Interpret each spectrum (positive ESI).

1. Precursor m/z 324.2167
78.101:10 149.023:100[C8H5O3+] 170.199:10 205.087:19
Call: Composition C18H30NO4+; not identified further. Likely class: Benzene and substituted derivatives. Observed at 2.3 min. Collision energy 30.
Chance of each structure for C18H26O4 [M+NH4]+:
- Dipentyl phthalate, CCCCCOC(=O)c1ccccc1C(=O)OCCCCC (0.13)
- none of these (0.87)

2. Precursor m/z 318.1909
95.085:24[C7H11+] 97.065:62[C6H9O+] 99.044:100[C5H7O2+] 101.059:63[C5H9O2+] 111.081:25[C7H11O+] 113.060:49[C6H9O2+] 115.075:35[C6H11O2+] 157.087:32 182.984:22
Call: Likely formula C15H24O6 ([M+NH4]+, ion C15H28NO6+). Observed at 2.3 min. Collision energy 30.

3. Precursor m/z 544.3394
86.096:5[C5H12N+] 104.107:42[C5H14NO+] 184.073:100[C5H15NO4P+] 526.329:6[C28H49NO6P+ (H2O lost)] 544.339:12[C28H51NO7P+ (precursor)]
Call: Lipid: LPC 20:4 (C28H50NO7P, [M+H]+). Observed at 2.3 min. Collision energy 30.

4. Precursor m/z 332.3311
58.065:3[C3H8N+] 60.081:1[C3H10N+] 88.112:1[C5H14N+] 91.054:10[C7H7+] 95.085:1[C7H11+] 97.064:1 99.044:1 101.059:1 109.064:1 109.101:1[C8H13+] 113.059:1 115.075:1 121.101:1[C9H13+] 123.080:1 127.111:1 167.106:1 169.086:2 240.268:13[C16H34N+ (C7H8 lost)] 332.331:100[C23H42N+ (precursor)]
Call: [M]+ of C23H42N: Benzyl-dimethyl-tetradecylammonium, CCCCCCCCCCCCCC[N+](C)(C)Cc1ccccc1, or an isomer much like it. Likely class: Benzene and substituted derivatives. Observed at 2.3 min. Collision energy 30.
Chance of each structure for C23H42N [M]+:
- Benzyl-dimethyl-tetradecylammonium, CCCCCCCCCCCCCC[N+](C)(C)Cc1ccccc1 (0.93)
- none of these (0.07)

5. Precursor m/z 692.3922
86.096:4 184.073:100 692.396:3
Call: Unknown. Observed at 2.3 min. Collision energy 30.

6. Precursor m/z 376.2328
60.081:47[C3H10N+] 88.112:64[C5H14N+] 97.064:69[C6H9O+] 99.044:100[C5H7O2+] 113.060:66[C6H9O2+] 123.080:68[C8H11O+] 157.086:45[C8H13O3+] 314.120:44 335.225:42
Call: Best ion formula, uncertain: C18H34NO7+. Observed at 2.3 min. Collision energy 30.

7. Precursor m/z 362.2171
53.938:33 88.112:44 97.064:69[C6H9O+] 99.044:100[C5H7O2+] 101.059:51[C5H9O2+] 113.060:80[C6H9O2+] 115.075:57[C6H11O2+] 157.086:40[C8H13O3+]
Call: Composition C17H32NO7+; not identified further. Observed at 2.3 min. Collision energy 30.

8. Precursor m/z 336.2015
56.955:47 57.033:50[C3H5O+] 97.065:70[C6H9O+] 99.044:54[C5H7O2+] 101.060:85[C5H9O2+] 115.075:100[C6H11O2+] 123.080:87[C8H11O+]
Call: Composition C15H30NO7+; not identified further. Observed at 2.3 min. Collision energy 30.

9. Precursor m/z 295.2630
75.883:28 109.101:42[C8H13+] 119.855:27 121.100:40[C9H13+] 123.117:100[C9H15+] 137.132:61[C10H17+] 190.067:29 191.179:32[C14H23+]
Call: Composition C19H35O2+; not identified further. Observed at 2.3 min. Collision energy 30.
Chance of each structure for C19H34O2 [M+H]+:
- methyl (2E,4E,6S)-4,6-dimethylhexadeca-2,4-dienoate, CCCCCCCCCCC(C)C=C(C)C=CC(=O)OC (0.18)
- CC1(CO)CCC2C(C)(CCC3C(C)(C)CCCC32C)O1 (0.04)
- none of these (0.78)

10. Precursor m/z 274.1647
67.092:30 111.044:39[C6H7O2+] 113.059:62[C6H9O2+] 193.123:93[C12H17O2+ (CH7NO3 lost)] 221.118:37[C13H17O3+ (2 H2O + NH3 lost)] 239.127:100[C13H19O4+ (H2O + NH3 lost)] 265.132:34
Call: Likely formula C13H20O5 ([M+NH4]+, ion C13H24NO5+). Observed at 2.3 min. Collision energy 30.

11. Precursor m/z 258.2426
62.060:100[C2H8NO+] 70.898:34 112.986:34 113.059:50[C6H9O2+] 147.194:34
Call: Composition C15H32NO2+; not identified further. Observed at 2.3 min. Collision energy 30.
Chance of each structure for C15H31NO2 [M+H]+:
- NAE 13:0, CCCCCCCCCCCCC(=O)NCCO (0.16)
- none of these (0.84)

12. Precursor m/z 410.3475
57.070:49[C4H9+] 71.085:100[C5H11+] 83.085:50[C6H11+] 85.101:98[C6H13+] 89.059:96 133.086:48 307.938:47
Call: Likely formula C21H44O6 ([M+NH4]+, ion C21H48NO6+). Likely class: Organooxygen compounds. Observed at 2.3 min. Collision energy 30.
Chance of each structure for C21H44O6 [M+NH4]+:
- CCCCCCCCCCOCC(C)OCCOCCOCCOCCO (in silico) (0.09)
- CCCCCCCCCCOCCCOCCOCCOCCOCCO (in silico) (0.05)
- none of these (0.86)

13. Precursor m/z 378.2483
55.054:48[C4H7+] 57.034:100[C3H5O+] 66.091:32 73.065:30[C4H9O+] 74.097:46 97.065:73[C6H9O+] 99.044:91[C5H7O2+] 101.059:40[C5H9O2+] 113.060:62[C6H9O2+] 115.075:48[C6H11O2+] 123.080:37[C8H11O+] 131.069:33 255.911:31 267.072:33 323.922:34
Call: Composition C18H36NO7+; not identified further. Observed at 2.3 min. Collision energy 30.

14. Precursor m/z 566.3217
86.096:19[C5H12N+] 104.107:83[C5H14NO+] 146.981:15[C2H5NaO4P+] 184.073:93 232.857:8 507.248:100[C25H41NaO7P+ (C3H9N lost)]
Call: Composition C28H50NNaO7P+; not identified further. Observed at 2.4 min. Collision energy 30.

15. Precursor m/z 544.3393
86.096:7[C5H12N+] 104.107:66[C5H14NO+] 125.000:2 184.073:100[C5H15NO4P+] 258.110:2 526.329:7[C28H49NO6P+ (H2O lost)] 544.339:17[C28H51NO7P+ (precursor)]
Call: Lipid: LPC 20:4 (C28H50NO7P, [M+H]+). Observed at 2.4 min. Collision energy 30.

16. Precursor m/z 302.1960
80.931:77 97.066:98[C6H9O+] 99.044:100[C5H7O2+] 113.059:93[C6H9O2+]
Call: Composition C15H28NO5+; not identified further. Observed at 2.4 min. Collision energy 30.

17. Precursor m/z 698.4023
86.096:5[C5H12N+] 184.043:4 184.073:100 185.076:4 311.993:4 317.829:4 530.300:4 698.395:6[C36H53FN7O6+ (precursor)]
Call: C36H53FN7O6+ fits the precursor and fragments; [M+H]+ of C36H52FN7O6. Structure not assigned. Observed at 2.4 min. Collision energy 30.

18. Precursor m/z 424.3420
60.081:24[C3H10N+] 67.996:16 85.028:77[C4H5O2+] 219.764:18 424.341:100[C25H46NO4+ (precursor)]
Call: Composition C25H46NO4+; not identified further. Observed at 2.4 min. Collision energy 30.

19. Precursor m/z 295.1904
109.101:52[C8H13+] 123.081:45[C8H11O+] 123.117:100[C9H15+] 199.226:35 219.138:36[C14H19O2+ (C3H8O2 lost)] 224.213:33
Call: Composition C17H27O4+; not identified further. Observed at 2.4 min. Collision energy 30.

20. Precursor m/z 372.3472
69.987:30 83.085:34[C6H11+] 88.112:100[C5H14N+] 135.896:31 230.815:27
Call: Composition C22H46NO3+; not identified further. Observed at 2.4 min. Collision energy 30.

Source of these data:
Organism: Caenorhabditis elegans
Instrument: Thermo Orbitrap ID-X Tribrid
Sample: material: whole worms (day 1 adults); genotype: osm-8(dr170) ptr-23(dr180) double mutant; medium: NGM plates with OP50, 51 mM NaCl; method: positive mode lipidomics, C18; time: day 1 adult; chromatography: Reversed phase; Thermo Accucore Vanquish C18+ UHPLC (100 x 2.1mm, 1.5um)
Dataset: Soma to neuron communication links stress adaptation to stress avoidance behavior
